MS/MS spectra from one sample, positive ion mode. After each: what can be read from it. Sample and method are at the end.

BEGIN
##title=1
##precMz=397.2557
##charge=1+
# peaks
110.0714 ... 8 (C5H8N3+) | 112.0869 ... 2 (C5H10N3+) | 115.0869 ... 3 (C5H11N2O+) | 116.0707 ... 2 (C5H10NO2+) |
120.0810 ... 3 (C8H10N+) | 129.1024 ... 5 | 131.0815 ... 2 (C5H11N2O2+) | 136.0759 ... 3 (C8H10NO+) |
156.0770 ... 7 (C6H10N3O2+) | 167.1545 ... 2 (C10H19N2+) | 171.0766 ... 3 (C7H11N2O3+) | 175.1192 ... 9 (C6H15N4O2+) |
182.0813 ... 4 (C9H12NO3+) | 187.1191 ... 2 (C7H15N4O2+) | 189.0873 ... 5 (C7H13N2O4+) | 195.1496 ... 7 (C11H19N2O+) |
213.1236 ... 2 (C10H17N2O3+) | 217.0826 ... 4 (C9H9N6O+) | 221.1035 ... 2 (C10H13N4O2+) | 223.1077 ... 2 (C11H15N2O3+) |
223.1443 ... 5 (C12H19N2O2+) | 235.1557 ... 2 (C12H19N4O+) | 239.1143 ... 2 (C10H15N4O3+) | 241.1548 ... 1 (C12H21N2O3+) |
249.0987 ... 6 | 251.1509 ... 2 (C12H19N4O2+) | 270.0765 ... 2 | 292.1143 ... 2 |
297.1085 ... 2 | 300.0870 ... 2 | 314.1826 ... 21 (C13H24N5O4+ loss of C5H9N) | 315.1856 ... 2 |
316.0822 ... 2 | 379.2459 ... 2 (C18H31N6O3+ loss of H2O) | 380.2293 ... 10 (C18H30N5O4+ loss of NH3) | 397.2564 ... 100 (C18H33N6O4+ (precursor))
END
C18H33N6O4+; most likely C18H32N6O4 as [M+H]+. No structure assigned. Observed at 0.7 min.

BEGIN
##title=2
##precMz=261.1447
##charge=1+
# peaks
102.0551 ... 4 | 129.0660 ... 5 (C5H9N2O2+) | 129.1024 ... 2 | 132.1021 ... 60 (C6H14NO2+) |
141.0660 ... 5 (C6H9N2O2+) | 148.0606 ... 4 (C5H10NO4+) | 173.1287 ... 3 | 197.1287 ... 100 (C10H17N2O2+ loss of CH2O2 + H2O) |
198.1321 ... 5 | 219.1342 ... 2 | 225.1237 ... 9 (C11H17N2O3+ loss of 2 H2O) | 243.1343 ... 62 (C11H19N2O4+ loss of H2O) |
244.1379 ... 4
END
Ion formula C11H21N2O5+; adduct and structure open. Class: Carboxylic acids and derivatives. Observed at 0.7 min.

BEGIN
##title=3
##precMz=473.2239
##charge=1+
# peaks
102.0550 ... 8 (C4H8NO2+) | 115.0866 ... 6 (C5H11N2O+) | 116.0708 ... 14 (C5H10NO2+) | 118.0863 ... 23 (C5H12NO2+) |
129.1024 ... 22 | 130.0500 ... 6 (C5H8NO3+) | 143.1182 ... 7 (C7H15N2O+) | 147.0765 ... 10 (C5H11N2O3+) |
147.1129 ... 6 (C6H15N2O2+) | 148.0608 ... 7 (C5H10NO4+) | 171.1129 ... 6 (C8H15N2O2+) | 173.0923 ... 6 (C7H13N2O3+) |
183.1131 ... 11 (C9H15N2O2+) | 183.1494 ... 10 (C10H19N2O+) | 195.1127 ... 6 (C10H15N2O2+) | 199.1079 ... 68 (C9H15N2O3+) |
201.1236 ... 11 (C9H17N2O3+) | 211.1443 ... 7 (C11H19N2O2+) | 213.0873 ... 9 (C9H13N2O4+) | 215.1393 ... 17 (C10H19N2O3+) |
227.1030 ... 100 (C10H15N2O4+) | 227.1391 ... 6 (C11H19N2O3+) | 228.1066 ... 6 | 229.1186 ... 41 (C10H17N2O4+) |
231.0975 ... 5 (C9H15N2O5+) | 241.0816 ... 8 (C10H13N2O5+) | 245.1137 ... 33 (C10H17N2O5+) | 247.1292 ... 20 (C10H19N2O5+) |
259.0924 ... 8 (C10H15N2O6+) | 328.1504 ... 6 (C14H22N3O6+) | 356.1457 ... 35 (C15H22N3O7+) | 358.1619 ... 7 (C15H24N3O7+) |
374.1557 ... 8 (C15H24N3O8+ loss of C5H9NO) | 428.2875 ... 6 | 429.2445 ... 11 | 473.2244 ... 19 (C20H33N4O9+ (precursor))
END
C20H33N4O9+; most likely C20H32N4O9 as [M+H]+. No structure assigned. Observed at 0.7 min.

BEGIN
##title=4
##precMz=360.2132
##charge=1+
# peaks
114.0551 ... 2 | 115.0504 ... 3 | 115.0867 ... 3 | 116.0708 ... 4 (C5H10NO2+) |
127.0391 ... 3 | 129.1023 ... 4 | 130.0501 ... 3 | 131.0817 ... 7 (C5H11N2O2+) |
145.0497 ... 6 (C6H9O4+) | 148.0606 ... 14 (C5H10NO4+) | 157.0611 ... 3 | 183.1132 ... 2 |
185.0559 ... 4 | 185.1651 ... 100 (C10H21N2O+) | 186.1685 ... 7 | 197.0924 ... 3 |
212.0669 ... 3 | 213.1600 ... 30 (C11H21N2O2+) | 214.1636 ... 2 | 215.1030 ... 3 |
215.1396 ... 2 | 230.0775 ... 10 (C8H12N3O5+) | 247.1292 ... 14 (C10H19N2O5+) | 261.1448 ... 5 (C11H21N2O5+ loss of C5H9NO) |
280.1296 ... 6 (C13H18N3O4+ loss of C3H12O2) | 298.1401 ... 8 (C13H20N3O5+ loss of C3H10O)
END
C16H30N3O6+; most likely C16H29N3O6 as [M+H]+. No structure assigned. Class: Polypeptides. Observed at 0.7 min.
Chance of each structure for C16H29N3O6 [M+H]+: Leu-Val-Glu, CC(C)CC(N)C(=O)NC(C(=O)NC(CCC(=O)O)C(=O)O)C(C)C: 0.07 | Ile-Val-Glu, CCC(C)C(N)C(=O)NC(C(=O)NC(CCC(=O)O)C(=O)O)C(C)C: 0.05 | other: 0.88

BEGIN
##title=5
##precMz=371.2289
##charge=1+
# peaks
101.1076 ... 1 | 102.0552 ... 2 (C4H8NO2+) | 110.0714 ... 2 (C5H8N3+) | 112.0760 ... 1 |
114.0550 ... 1 | 115.0868 ... 1 | 116.0707 ... 3 (C5H10NO2+) | 120.0808 ... 1 |
126.0550 ... 1 | 129.0658 ... 1 | 129.1024 ... 25 | 130.0500 ... 2 (C5H8NO3+) |
130.0864 ... 22 (C6H12NO2+) | 131.0816 ... 3 (C5H11N2O2+) | 136.0757 ... 1 | 141.0659 ... 1 |
147.1130 ... 36 (C6H15N2O2+) | 148.1163 ... 1 | 156.0772 ... 1 | 162.0222 ... 1 |
169.1337 ... 7 (C9H17N2O+) | 175.1078 ... 1 | 175.1190 ... 2 (C6H15N4O2+) | 187.1079 ... 1 |
189.0869 ... 1 | 197.1286 ... 25 (C10H17N2O2+) | 198.1317 ... 1 | 199.1079 ... 1 |
213.1231 ... 2 (C10H17N2O3+) | 215.1393 ... 1 | 225.1240 ... 3 (C11H17N2O3+) | 260.1968 ... 2 (C12H26N3O3+) |
270.1814 ... 2 (C13H24N3O3+) | 272.1609 ... 12 (C12H22N3O4+ loss of C5H9NO) | 326.2067 ... 1 | 371.2292 ... 100 (C17H31N4O5+ (precursor))
END
C17H31N4O5+; most likely C17H30N4O5 as [M+H]+. No structure assigned. Observed at 0.7 min.
Chance of each structure for C17H30N4O5 [M+H]+: Pyroglutamylisoleucyllysine, CCC(C)C(NC(=O)C1CCC(=O)N1)C(=O)NC(CCCCN)C(=O)O: 0.24 | PyroGlu-Leu-Lys, CC(C)CC(NC(=O)C1CCC(=O)N1)C(=O)NC(CCCCN)C(=O)O: 0.18 | other: 0.58

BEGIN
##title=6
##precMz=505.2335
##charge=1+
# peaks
110.0713 ... 10 (C5H8N3+) | 115.0867 ... 9 (C5H11N2O+) | 129.1023 ... 19 | 145.0497 ... 11 (C6H9O4+) |
148.0605 ... 21 (C5H10NO4+) | 153.1025 ... 12 (C8H13N2O+) | 180.0883 ... 12 | 181.0973 ... 38 (C9H13N2O2+) |
187.0713 ... 8 (C7H11N2O4+) | 201.1234 ... 9 (C9H17N2O3+) | 211.1444 ... 12 (C11H19N2O2+) | 217.1007 ... 15 |
221.1289 ... 40 (C12H17N2O2+) | 228.0692 ... 9 (C10H14NO3S+) | 229.1183 ... 7 (C10H17N2O4+) | 244.0932 ... 8 (C9H14N3O5+) |
245.0773 ... 7 (C9H13N2O6+) | 245.0957 ... 56 | 249.1235 ... 27 (C13H17N2O3+) | 259.0930 ... 9 (C10H15N2O6+) |
261.1448 ... 33 (C11H21N2O5+) | 266.1501 ... 23 (C13H20N3O3+) | 276.1710 ... 12 (C15H22N3O2+) | 279.1343 ... 12 (C14H19N2O4+) |
294.1817 ... 43 (C15H24N3O3+) | 340.1687 ... 11 (C16H26N3O3S+) | 350.1720 ... 37 (C17H24N3O5+) | 358.1797 ... 68 (C16H28N3O4S+) |
358.1984 ... 21 (C16H28N3O6+) | 359.1829 ... 9 | 396.1767 ... 11 (C18H26N3O7+) | 423.2243 ... 14 (C20H31N4O6+ loss of CH6O2S) |
441.2349 ... 100 (C20H33N4O7+ loss of CH4OS) | 442.2376 ... 20 | 487.2224 ... 30 (C21H35N4O7S+ loss of H2O) | 505.2338 ... 59 (C21H37N4O8S+ (precursor))
END
C21H37N4O8S+; most likely C21H36N4O8S as [M+H]+. No structure assigned. Observed at 0.7 min.

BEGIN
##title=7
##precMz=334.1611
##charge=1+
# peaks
102.0551 ... 6 (C4H8NO2+) | 110.0713 ... 12 (C5H8N3+) | 115.0504 ... 12 (C4H7N2O2+) | 116.1071 ... 9 (C6H14NO+) |
129.0660 ... 8 (C5H9N2O2+) | 129.1024 ... 8 | 130.0500 ... 23 (C5H8NO3+) | 131.0817 ... 16 (C5H11N2O2+) |
132.1021 ... 67 (C6H14NO2+) | 143.1181 ... 17 (C7H15N2O+) | 145.0610 ... 12 (C5H9N2O3+) | 148.0606 ... 45 (C5H10NO4+) |
156.0771 ... 13 (C6H10N3O2+) | 157.0611 ... 65 (C6H9N2O3+) | 159.1131 ... 100 (C7H15N2O2+) | 173.1287 ... 20 (C8H17N2O2+) |
175.0716 ... 86 (C6H11N2O4+) | 175.1191 ... 6 | 184.0720 ... 13 (C7H10N3O3+) | 185.0559 ... 9 (C7H9N2O4+) |
187.1079 ... 27 (C8H15N2O3+) | 189.1235 ... 34 (C8H17N2O3+) | 201.1236 ... 23 (C9H17N2O3+) | 202.0822 ... 7 (C7H12N3O4+) |
203.0664 ... 75 (C7H11N2O5+) | 219.1344 ... 11 (C9H19N2O4+) | 229.1190 ... 8 (C10H17N2O4+) | 235.1113 ... 10 |
243.1342 ... 27 (C11H19N2O4+ loss of C2H5NO3) | 247.1291 ... 30 (C10H19N2O5+ loss of C3H5NO2) | 261.1241 ... 9 | 270.1452 ... 17 (C12H20N3O4+ loss of CH2O2 + H2O) |
271.0453 ... 12 | 289.1411 ... 7 | 315.1051 ... 7 | 316.1512 ... 10 (C13H22N3O6+ loss of H2O)
END
C13H24N3O7+; most likely C13H23N3O7 as [M+H]+. No structure assigned. Observed at 0.7 min.

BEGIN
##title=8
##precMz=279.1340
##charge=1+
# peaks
104.0530 ... 4 | 107.0493 ... 1 (C7H7O+) | 110.0714 ... 1 | 115.0867 ... 1 (C5H11N2O+) |
116.0707 ... 4 (C5H10NO2+) | 118.0500 ... 1 (C4H8NO3+) | 120.0810 ... 2 (C8H10N+) | 123.0805 ... 1 (C8H11O+) |
128.0708 ... 1 (C6H10NO2+) | 129.1023 ... 2 | 130.0500 ... 1 (C5H8NO3+) | 132.0658 ... 2 (C5H10NO3+) |
132.1018 ... 1 (C6H14NO2+) | 133.0319 ... 4 | 136.0758 ... 7 (C8H10NO+) | 147.0553 ... 2 (C8H7N2O+) |
149.0236 ... 4 (C8H5O3+) | 150.0585 ... 8 | 165.0549 ... 2 (C9H9O3+) | 172.9527 ... 1 |
182.0813 ... 13 (C9H12NO3+ loss of C5H7NO) | 197.1286 ... 1 (C10H17N2O2+ loss of C4H2O2) | 214.9632 ... 1 | 215.9118 ... 4 |
216.0689 ... 1 | 219.0767 ... 1 (C11H11N2O3+ loss of C3H8O) | 233.1287 ... 10 (C13H17N2O2+ loss of CH2O2) | 233.9225 ... 2 |
234.1322 ... 1 | 237.1216 ... 2 | 239.0890 ... 1 | 256.9394 ... 1 |
261.0872 ... 1 | 261.1236 ... 4 (C14H17N2O3+ loss of H2O) | 262.0744 ... 1 | 279.1342 ... 100 (C14H19N2O4+ (precursor))
END
C14H19N2O4+; most likely C14H18N2O4 as [M+H]+. No structure assigned. Class: Carboxylic acids and derivatives. Observed at 0.7 min.
Chance of each structure for C14H18N2O4 [M+H]+: prolyltyrosine, O=C(O)C(Cc1ccc(O)cc1)NC(=O)C1CCCN1: 0.21 | other: 0.79

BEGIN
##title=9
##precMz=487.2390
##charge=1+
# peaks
102.0552 ... 3 | 110.0715 ... 3 | 129.1023 ... 7 | 145.0497 ... 3 |
147.0767 ... 2 | 147.1129 ... 4 | 148.0605 ... 3 | 175.1192 ... 3 |
183.1493 ... 6 (C10H19N2O+) | 201.1234 ... 11 (C9H17N2O3+) | 211.1442 ... 4 | 215.1392 ... 10 (C10H19N2O3+) |
227.1032 ... 3 | 243.1342 ... 5 (C11H19N2O4+) | 245.1135 ... 100 (C10H17N2O5+) | 246.1172 ... 6 |
247.1292 ... 18 (C10H19N2O5+) | 259.0932 ... 3 | 260.1977 ... 3 | 276.0979 ... 4 |
443.2600 ... 5
END
C21H35N4O9+; most likely C21H34N4O9 as [M+H]+. No structure assigned. Observed at 0.8 min.

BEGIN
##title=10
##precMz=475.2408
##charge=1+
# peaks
102.0551 ... 4 (C4H8NO2+) | 110.0715 ... 2 | 127.0868 ... 2 | 129.1025 ... 6 |
130.0500 ... 11 (C5H8NO3+) | 147.0767 ... 2 | 148.0606 ... 14 (C5H10NO4+) | 175.1190 ... 2 |
183.1129 ... 2 | 185.1651 ... 52 (C10H21N2O+) | 186.1684 ... 2 | 199.0719 ... 3 |
199.1082 ... 2 | 201.1234 ... 8 (C9H17N2O3+) | 213.1600 ... 18 (C11H21N2O2+) | 215.1395 ... 4 (C10H19N2O3+) |
216.1427 ... 2 | 217.0822 ... 17 (C8H13N2O5+) | 227.1029 ... 4 | 228.0508 ... 4 |
228.1065 ... 3 | 229.1186 ... 13 (C10H17N2O4+) | 230.1223 ... 2 | 244.1289 ... 3 |
245.0773 ... 12 (C9H13N2O6+) | 247.1292 ... 10 (C10H19N2O5+) | 263.0877 ... 100 (C9H15N2O7+) | 264.0912 ... 6 |
270.1565 ... 2 | 376.1720 ... 14 (C15H26N3O8+ loss of C5H9NO)
END
C20H35N4O9+; most likely C20H34N4O9 as [M+H]+. No structure assigned. Class: Polypeptides. Observed at 0.8 min.

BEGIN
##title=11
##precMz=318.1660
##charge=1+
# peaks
102.0551 ... 7 (C4H8NO2+) | 110.0713 ... 3 | 113.0710 ... 4 | 115.0867 ... 5 (C5H11N2O+) |
116.0707 ... 7 (C5H10NO2+) | 120.0809 ... 5 (C8H10N+) | 124.0395 ... 10 (C6H6NO2+) | 129.1023 ... 4 |
130.0499 ... 3 | 132.1020 ... 46 (C6H14NO2+) | 141.0659 ... 68 (C6H9N2O2+) | 142.0501 ... 3 |
143.1181 ... 11 (C7H15N2O+) | 148.0606 ... 3 | 158.0814 ... 22 (C7H12NO3+) | 159.0766 ... 100 (C6H11N2O3+) |
167.0816 ... 8 (C8H11N2O2+) | 170.0447 ... 4 | 171.1129 ... 4 | 173.1285 ... 4 |
183.1131 ... 4 | 187.0715 ... 74 (C7H11N2O4+) | 189.1235 ... 9 (C8H17N2O3+) | 197.1287 ... 5 (C10H17N2O2+) |
201.1027 ... 5 (C12H13N2O+) | 201.1234 ... 19 (C9H17N2O3+) | 205.0824 ... 4 | 212.0923 ... 3 |
221.0926 ... 3 | 229.1186 ... 5 (C10H17N2O4+ loss of C3H7NO2) | 237.1241 ... 3 | 243.1341 ... 9 (C11H19N2O4+ loss of C2H5NO2) |
247.1291 ... 37 (C10H19N2O5+ loss of C3H5NO) | 254.1499 ... 5 (C12H20N3O3+ loss of CH2O2 + H2O) | 255.0499 ... 3 | 300.1341 ... 4
END
C13H24N3O6+; most likely C13H23N3O6 as [M+H]+. No structure assigned. Observed at 0.9 min.

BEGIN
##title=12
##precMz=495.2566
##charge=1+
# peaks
110.0714 ... 17 (C5H8N3+) | 132.1021 ... 6 (C6H14NO2+) | 156.0771 ... 4 | 209.0923 ... 3 |
221.1037 ... 8 (C10H13N4O2+) | 229.1550 ... 22 (C11H21N2O3+) | 239.1142 ... 28 (C10H15N4O3+) | 249.0986 ... 35 (C11H13N4O3+) |
250.0826 ... 3 | 250.1022 ... 2 | 267.1092 ... 100 (C11H15N4O4+) | 268.1130 ... 6 |
495.2565 ... 5 (C22H35N6O7+ (precursor))
END
Ion formula C22H35N6O7+; adduct and structure open. Class: Polypeptides. Observed at 0.9 min.

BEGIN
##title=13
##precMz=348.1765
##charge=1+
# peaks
102.0551 ... 6 (C4H8NO2+) | 110.0715 ... 5 (C5H8N3+) | 118.0863 ... 15 (C5H12NO2+) | 119.0898 ... 7 |
126.0551 ... 11 (C6H8NO2+) | 129.0659 ... 6 (C5H9N2O2+) | 129.1023 ... 6 | 130.0500 ... 6 (C5H8NO3+) |
132.1020 ... 27 (C6H14NO2+) | 136.0619 ... 42 | 144.0657 ... 18 (C6H10NO3+) | 148.0605 ... 10 (C5H10NO4+) |
154.0501 ... 12 (C7H8NO3+) | 168.0656 ... 5 (C8H10NO3+) | 171.0767 ... 32 (C7H11N2O3+) | 173.1287 ... 64 (C8H17N2O2+) |
183.1130 ... 9 (C9H15N2O2+) | 184.1165 ... 8 | 185.0987 ... 19 | 187.1443 ... 11 (C9H19N2O2+) |
189.0872 ... 100 (C7H13N2O4+) | 199.0715 ... 12 (C8H11N2O4+) | 201.1235 ... 34 (C9H17N2O3+) | 202.1270 ... 9 |
203.1028 ... 24 (C8H15N2O4+) | 217.0823 ... 70 (C8H13N2O5+) | 229.1189 ... 7 (C10H17N2O4+) | 231.0979 ... 20 (C9H15N2O5+) |
243.1344 ... 7 (C11H19N2O4+) | 247.1292 ... 24 (C10H19N2O5+) | 251.1006 ... 16 | 257.1499 ... 9 (C12H21N2O4+ loss of C2H5NO3) |
284.1606 ... 8 (C13H22N3O4+ loss of CH2O2 + H2O) | 285.0762 ... 16 | 303.0862 ... 5 | 330.1655 ... 6 (C14H24N3O6+ loss of H2O)
END
C14H26N3O7+; most likely C14H25N3O7 as [M+H]+. No structure assigned. Observed at 0.9 min.

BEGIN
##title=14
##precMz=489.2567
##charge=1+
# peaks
120.0808 ... 3 | 129.1024 ... 3 | 130.0500 ... 4 | 132.1020 ... 70 (C6H14NO2+) |
133.1053 ... 3 | 166.0864 ... 4 (C9H12NO2+) | 167.0816 ... 4 | 198.1126 ... 7 (C10H16NO3+) |
208.0970 ... 2 | 213.0873 ... 2 | 243.1345 ... 3 | 244.1182 ... 14 (C11H18NO5+) |
259.0931 ... 2 | 261.0909 ... 3 | 261.1448 ... 100 (C11H21N2O5+) | 262.1486 ... 8 |
292.1181 ... 3 | 310.1289 ... 3 | 444.2636 ... 2
END
Ion formula C21H37N4O9+; adduct and structure open. Observed at 1.0 min.

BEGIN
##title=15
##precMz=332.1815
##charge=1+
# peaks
102.0551 ... 6 (C4H8NO2+) | 118.0863 ... 5 (C5H12NO2+) | 127.0868 ... 4 (C6H11N2O+) | 128.1071 ... 5 (C7H14NO+) |
129.1024 ... 8 | 131.0816 ... 2 | 132.1020 ... 6 (C6H14NO2+) | 142.0864 ... 3 |
155.0816 ... 9 (C7H11N2O2+) | 157.1340 ... 2 | 169.0973 ... 5 (C8H13N2O2+) | 173.0923 ... 27 (C7H13N2O3+) |
185.1284 ... 2 | 187.1079 ... 100 (C8H15N2O3+) | 187.1444 ... 4 (C9H19N2O2+) | 188.1115 ... 4 |
197.1286 ... 3 | 198.0762 ... 3 | 201.0871 ... 18 (C8H13N2O4+) | 215.1030 ... 16 (C9H15N2O4+) |
215.1393 ... 7 (C10H19N2O3+) | 219.0978 ... 2 | 219.1343 ... 4 | 243.1343 ... 6 (C11H19N2O4+ loss of C3H7NO2) |
250.8806 ... 2 | 268.8916 ... 9 | 269.0987 ... 8 | 296.1608 ... 2 |
315.1055 ... 3
END
C14H26N3O6+; most likely C14H25N3O6 as [M+H]+. No structure assigned. Observed at 1.0 min.

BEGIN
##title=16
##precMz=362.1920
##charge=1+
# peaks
101.0710 ... 7 (C4H9N2O+) | 102.0551 ... 4 | 110.0715 ... 3 | 114.0551 ... 5 (C5H8NO2+) |
116.0707 ... 7 (C5H10NO2+) | 129.1022 ... 4 | 130.0500 ... 4 (C5H8NO3+) | 131.0816 ... 11 (C5H11N2O2+) |
132.1020 ... 16 (C6H14NO2+) | 140.0707 ... 16 (C7H10NO2+) | 148.0605 ... 7 (C5H10NO4+) | 159.0768 ... 4 |
168.0657 ... 14 (C8H10NO3+) | 170.0449 ... 6 (C7H8NO4+) | 180.0656 ... 3 | 185.0561 ... 6 (C7H9N2O4+) |
185.0923 ... 17 (C8H13N2O3+) | 187.1443 ... 74 (C9H19N2O2+) | 188.1478 ... 4 | 197.1286 ... 5 (C10H17N2O2+) |
199.1806 ... 4 | 200.1842 ... 4 | 201.1236 ... 9 (C9H17N2O3+) | 203.1028 ... 100 (C8H15N2O4+) |
204.1064 ... 5 | 213.0870 ... 6 (C9H13N2O4+) | 215.1393 ... 18 (C10H19N2O3+) | 231.0613 ... 7 (C8H11N2O6+) |
231.0978 ... 66 (C9H15N2O5+) | 232.1010 ... 3 | 243.1342 ... 16 (C11H19N2O4+) | 247.1291 ... 9 (C10H19N2O5+) |
261.1447 ... 5 (C11H21N2O5+) | 298.1400 ... 6 (C13H20N3O5+ loss of C2H8O2) | 316.1510 ... 3 | 344.1129 ... 12
END
C15H28N3O7+; most likely C15H27N3O7 as [M+H]+. No structure assigned. Observed at 1.0 min.

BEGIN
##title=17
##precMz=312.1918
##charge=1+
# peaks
110.0716 ... 2 | 113.9638 ... 3 | 116.0707 ... 28 (C5H10NO2+) | 120.0810 ... 6 (C8H10N+) |
129.1025 ... 3 | 136.0757 ... 3 | 141.9959 ... 2 | 166.0864 ... 3 |
169.1338 ... 100 (C9H17N2O+) | 170.1371 ... 5 | 197.1286 ... 60 (C10H17N2O2+) | 198.1320 ... 4 |
209.1287 ... 18 (C11H17N2O2+) | 215.1393 ... 4 (C10H19N2O3+ loss of C5H7NO) | 226.1553 ... 11 (C11H20N3O2+ loss of C4H6O2) | 249.1235 ... 5 (C13H17N2O3+ loss of C2H9NO) |
266.1028 ... 2 | 268.1659 ... 80 (C13H22N3O3+ loss of C2H4O) | 289.0484 ... 2 | 294.1823 ... 3 |
312.1919 ... 4 (C15H26N3O4+ (precursor))
END
Ion formula C15H26N3O4+; adduct and structure open. Possibly formed in the source. Observed at 1.2 min.

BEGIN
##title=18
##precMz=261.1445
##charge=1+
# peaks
130.0500 ... 16 (C5H8NO3+) | 132.1019 ... 100 (C6H14NO2+) | 133.1051 ... 3 | 198.1125 ... 25 (C10H16NO3+ loss of CH5NO2) |
243.1341 ... 2 | 244.1181 ... 29 (C11H18NO5+ loss of NH3) | 261.1446 ... 23 (C11H21N2O5+ (precursor))
END
Ion formula C11H21N2O5+; adduct and structure open. Class: Carboxylic acids and derivatives. Observed at 1.2 min.

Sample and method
Organism: Mycobacterium sp. BK558
Mass spectrometer: Q Exactive
Strain: Mycobacterium sp. BK558
Extract: methanol-water (1:1)
Medium: R2A
Method: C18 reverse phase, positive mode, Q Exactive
Material: culture supernatant
Data set: Populus trees 153 microbial isolates
Keywords: Populus tree, Plant-microbiome
Repository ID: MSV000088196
